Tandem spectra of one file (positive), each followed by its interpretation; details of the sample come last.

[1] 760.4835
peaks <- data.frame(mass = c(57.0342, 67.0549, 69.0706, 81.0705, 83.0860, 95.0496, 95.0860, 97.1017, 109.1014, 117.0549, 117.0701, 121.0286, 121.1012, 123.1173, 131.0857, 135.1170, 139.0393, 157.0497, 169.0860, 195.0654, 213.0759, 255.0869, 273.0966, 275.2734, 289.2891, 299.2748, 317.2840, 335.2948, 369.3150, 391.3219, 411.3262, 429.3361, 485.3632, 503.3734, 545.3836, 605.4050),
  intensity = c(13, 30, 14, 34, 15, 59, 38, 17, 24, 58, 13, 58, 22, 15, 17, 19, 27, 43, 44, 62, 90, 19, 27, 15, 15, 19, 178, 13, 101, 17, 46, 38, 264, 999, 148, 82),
  ion = c(NA, NA, NA, NA, NA, "C6H7O+", NA, NA, NA, "C5H9O3+", NA, "C7H5O2+", NA, NA, NA, NA, NA, "C7H9O4+", "C9H13O3+", "C10H11O4+", "C10H13O5+", NA, NA, NA, NA, NA, "C22H37O+", NA, "C26H41O+", NA, "C28H43O2+", NA, NA, "C31H51O5+", NA, NA))
What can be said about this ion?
C39H70NO13+; most likely C39H66O13 as [M+NH4]+. No structure assigned. It comes off at 482 s.

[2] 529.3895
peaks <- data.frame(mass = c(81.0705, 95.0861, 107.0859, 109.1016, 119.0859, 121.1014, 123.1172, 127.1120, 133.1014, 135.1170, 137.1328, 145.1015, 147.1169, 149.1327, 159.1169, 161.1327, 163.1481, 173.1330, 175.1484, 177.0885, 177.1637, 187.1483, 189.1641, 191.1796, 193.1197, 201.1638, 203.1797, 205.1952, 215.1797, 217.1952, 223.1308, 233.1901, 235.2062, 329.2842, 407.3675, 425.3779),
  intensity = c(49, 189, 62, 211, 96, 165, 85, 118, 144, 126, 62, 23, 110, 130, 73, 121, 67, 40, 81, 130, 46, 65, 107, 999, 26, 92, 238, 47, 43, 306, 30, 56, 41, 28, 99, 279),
  ion = c("C6H9+", "C7H11+", "C8H11+", "C8H13+", "C9H11+", "C9H13+", "C9H15+", "C8H15O+", "C10H13+", "C10H15+", "C10H17+", NA, "C11H15+", "C11H17+", "C12H15+", "C12H17+", "C12H19+", "C13H17+", "C13H19+", NA, "C13H21+", "C14H19+", "C14H21+", "C14H23+", NA, "C15H21+", "C15H23+", "C15H25+", "C16H23+", "C16H25+", NA, "C16H25O+", "C16H27O+", NA, "C30H47+", "C30H49O+"))
What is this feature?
Ion formula C33H53O5+; adduct and structure open. It comes off at 478 s.

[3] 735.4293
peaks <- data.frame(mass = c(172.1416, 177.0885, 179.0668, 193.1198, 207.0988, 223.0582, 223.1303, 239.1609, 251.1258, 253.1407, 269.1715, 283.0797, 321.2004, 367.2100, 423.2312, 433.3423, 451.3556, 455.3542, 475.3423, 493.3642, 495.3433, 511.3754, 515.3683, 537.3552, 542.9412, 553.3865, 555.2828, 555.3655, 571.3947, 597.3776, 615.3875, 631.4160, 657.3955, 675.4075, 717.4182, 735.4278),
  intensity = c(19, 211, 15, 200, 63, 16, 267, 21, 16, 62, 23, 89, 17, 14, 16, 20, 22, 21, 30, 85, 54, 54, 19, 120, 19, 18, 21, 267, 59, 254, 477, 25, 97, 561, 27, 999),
  ion = c(NA, "C9H14NaO2+", NA, "C10H18NaO2+", "C10H16NaO3+", NA, "C11H20NaO3+", NA, NA, "C12H22NaO4+", "C13H26NaO4+", "C11H16NaO7+", NA, NA, NA, NA, NA, NA, NA, "C31H50NaO3+", "C30H48NaO4+", "C31H52NaO4+", NA, "C32H50NaO5+", NA, NA, NA, "C32H52NaO6+", "C33H56NaO6+", NA, NA, "C35H60NaO8+", "C36H58NaO9+ loss of C2H6O3", "C36H60NaO10+ loss of C2H4O2", "C38H62NaO11+ loss of H2O", "precursor"))
Best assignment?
C38H64NaO12+; most likely C38H64O12 as [M+Na]+. No structure assigned. It comes off at 480 s.

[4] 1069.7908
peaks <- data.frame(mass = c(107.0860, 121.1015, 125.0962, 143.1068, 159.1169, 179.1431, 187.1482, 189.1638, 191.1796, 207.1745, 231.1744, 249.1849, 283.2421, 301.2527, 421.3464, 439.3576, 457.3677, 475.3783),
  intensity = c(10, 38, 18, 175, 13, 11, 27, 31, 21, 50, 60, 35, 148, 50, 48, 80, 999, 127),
  ion = c(NA, NA, NA, "C8H15O2+", NA, NA, NA, NA, NA, "C14H23O+", "C16H23O+", NA, "C21H31+", "C21H33O+", "C30H45O+", "C30H47O2+", "C30H49O3+", "C30H51O4+"))
Annotation?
Ion formula C64H109O12+; adduct and structure open. It comes off at 504 s.

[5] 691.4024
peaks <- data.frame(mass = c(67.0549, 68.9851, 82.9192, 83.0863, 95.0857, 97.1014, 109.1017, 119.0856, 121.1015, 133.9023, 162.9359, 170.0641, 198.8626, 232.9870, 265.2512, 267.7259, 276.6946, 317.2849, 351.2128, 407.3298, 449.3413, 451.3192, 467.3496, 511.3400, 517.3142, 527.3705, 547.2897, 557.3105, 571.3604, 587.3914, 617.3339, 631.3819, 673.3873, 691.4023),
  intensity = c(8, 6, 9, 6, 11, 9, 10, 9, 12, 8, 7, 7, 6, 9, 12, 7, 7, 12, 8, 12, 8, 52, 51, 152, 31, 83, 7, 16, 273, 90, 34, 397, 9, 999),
  ion = c(NA, NA, NA, NA, NA, NA, NA, NA, NA, NA, NA, NA, NA, NA, NA, NA, NA, NA, NA, NA, NA, "C28H44NaO3+", "C29H48NaO3+", "C30H48NaO5+", NA, "C31H52NaO5+", NA, "C30H46NaO8+", "C32H52NaO7+", "C33H56NaO7+", NA, "C34H56NaO9+ loss of C2H4O2", NA, "precursor"))
Identity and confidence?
C36H60NaO11+; most likely C36H60O11 as [M+Na]+. No structure assigned. It comes off at 484 s.

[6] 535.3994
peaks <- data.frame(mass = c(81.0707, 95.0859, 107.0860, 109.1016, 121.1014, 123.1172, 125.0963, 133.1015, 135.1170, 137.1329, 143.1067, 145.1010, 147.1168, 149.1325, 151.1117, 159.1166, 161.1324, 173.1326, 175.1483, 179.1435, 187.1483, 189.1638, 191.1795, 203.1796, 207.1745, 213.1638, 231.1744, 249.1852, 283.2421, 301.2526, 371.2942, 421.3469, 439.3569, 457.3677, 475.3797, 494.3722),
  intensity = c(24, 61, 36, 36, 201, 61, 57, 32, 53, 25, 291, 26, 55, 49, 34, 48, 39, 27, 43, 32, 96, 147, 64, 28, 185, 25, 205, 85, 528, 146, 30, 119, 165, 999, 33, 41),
  ion = c(NA, "C7H11+", NA, NA, "C9H13+", "C9H15+", "C8H13O+", NA, "C10H15+", NA, "C8H15O2+", NA, "C11H15+", "C11H17+", NA, "C12H15+", NA, NA, "C13H19+", NA, "C14H19+", "C14H21+", "C14H23+", NA, "C14H23O+", NA, "C16H23O+", "C16H25O2+", "C21H31+", "C21H33O+", NA, "C30H45O+", "C30H47O2+ loss of C2H8O4", "C30H49O3+ loss of C2H6O3", NA, NA))
What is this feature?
C32H55O6+; most likely C32H54O6 as [M+H]+. No structure assigned. It comes off at 505 s.

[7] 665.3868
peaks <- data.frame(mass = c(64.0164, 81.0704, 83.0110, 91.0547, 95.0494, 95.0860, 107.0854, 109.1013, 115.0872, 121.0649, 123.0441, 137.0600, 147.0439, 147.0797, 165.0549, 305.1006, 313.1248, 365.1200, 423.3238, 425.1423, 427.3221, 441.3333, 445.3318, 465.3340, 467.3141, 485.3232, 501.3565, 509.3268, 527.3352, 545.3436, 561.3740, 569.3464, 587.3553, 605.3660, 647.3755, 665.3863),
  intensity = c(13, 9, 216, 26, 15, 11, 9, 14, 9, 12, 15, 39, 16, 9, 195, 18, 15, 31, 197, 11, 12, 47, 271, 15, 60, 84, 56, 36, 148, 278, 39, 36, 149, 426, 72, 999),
  ion = c(NA, NA, "C2H4NaO2+", "C7H7+", NA, NA, NA, NA, NA, NA, NA, "C8H9O2+", NA, NA, "C9H9O3+", "C14H18NaO6+", NA, "C16H22NaO8+", "C27H44NaO2+", NA, NA, "C27H46NaO3+", "C28H45O4+", NA, "C28H44NaO4+", "C28H46NaO5+", NA, "C32H45O5+", NA, "C30H50NaO7+", "C31H54NaO7+", NA, "C32H52NaO8+ loss of C2H6O3", "C32H54NaO9+ loss of C2H4O2", "C34H56NaO10+ loss of H2O", "precursor"))
Which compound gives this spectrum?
C34H58NaO11+; most likely C34H58O11 as [M+Na]+. No structure assigned. It comes off at 495 s.

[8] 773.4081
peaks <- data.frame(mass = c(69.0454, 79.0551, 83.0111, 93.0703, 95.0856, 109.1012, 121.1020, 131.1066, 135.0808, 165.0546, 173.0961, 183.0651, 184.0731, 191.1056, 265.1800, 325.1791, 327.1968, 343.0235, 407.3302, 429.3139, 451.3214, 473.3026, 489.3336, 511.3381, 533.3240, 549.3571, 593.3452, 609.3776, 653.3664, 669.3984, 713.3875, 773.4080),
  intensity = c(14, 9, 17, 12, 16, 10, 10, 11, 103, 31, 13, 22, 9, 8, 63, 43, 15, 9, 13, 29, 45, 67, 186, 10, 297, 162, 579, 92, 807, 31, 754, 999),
  ion = c(NA, NA, NA, NA, NA, NA, NA, NA, "C9H11O+", NA, NA, NA, NA, NA, "C16H25O3+", NA, NA, NA, NA, NA, "C30H43O3+", "C30H42NaO3+", "C31H46NaO3+", NA, "C32H46NaO5+", NA, "C34H50NaO7+", NA, NA, NA, "C38H58NaO11+ loss of C2H4O2", "precursor"))
Best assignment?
C40H62NaO13+; most likely C40H62O13 as [M+Na]+. No structure assigned. Class: Prenol lipids. It comes off at 498 s.

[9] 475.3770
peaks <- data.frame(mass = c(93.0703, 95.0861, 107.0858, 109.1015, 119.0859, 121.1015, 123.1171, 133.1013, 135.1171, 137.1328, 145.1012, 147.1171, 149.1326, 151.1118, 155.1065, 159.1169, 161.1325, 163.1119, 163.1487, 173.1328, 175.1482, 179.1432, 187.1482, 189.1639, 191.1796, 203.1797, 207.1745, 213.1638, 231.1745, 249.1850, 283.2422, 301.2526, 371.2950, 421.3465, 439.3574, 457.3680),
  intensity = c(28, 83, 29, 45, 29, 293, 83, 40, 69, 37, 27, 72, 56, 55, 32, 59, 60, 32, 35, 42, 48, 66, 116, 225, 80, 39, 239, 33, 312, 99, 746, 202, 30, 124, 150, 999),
  ion = c(NA, "C7H11+", NA, "C8H13+", NA, "C9H13+", "C9H15+", NA, "C10H15+", NA, NA, "C11H15+", "C11H17+", "C10H15O+", NA, "C12H15+", "C12H17+", NA, NA, "C13H17+", "C13H19+", "C12H19O+", "C14H19+", "C14H21+", "C14H23+", NA, "C14H23O+", NA, "C16H23O+", "C16H25O2+", "C21H31+", "C21H33O+", NA, "C30H45O+ loss of 3 H2O", "C30H47O2+ loss of 2 H2O", "C30H49O3+ loss of H2O"))
Which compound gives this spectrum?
Ion formula C30H51O4+; adduct and structure open. It comes off at 501 s.

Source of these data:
Source: Betula populifolia
Acquired on: Orbitrap Fusion
Material: flower
Setting: botanical garden, adult live plants
Title: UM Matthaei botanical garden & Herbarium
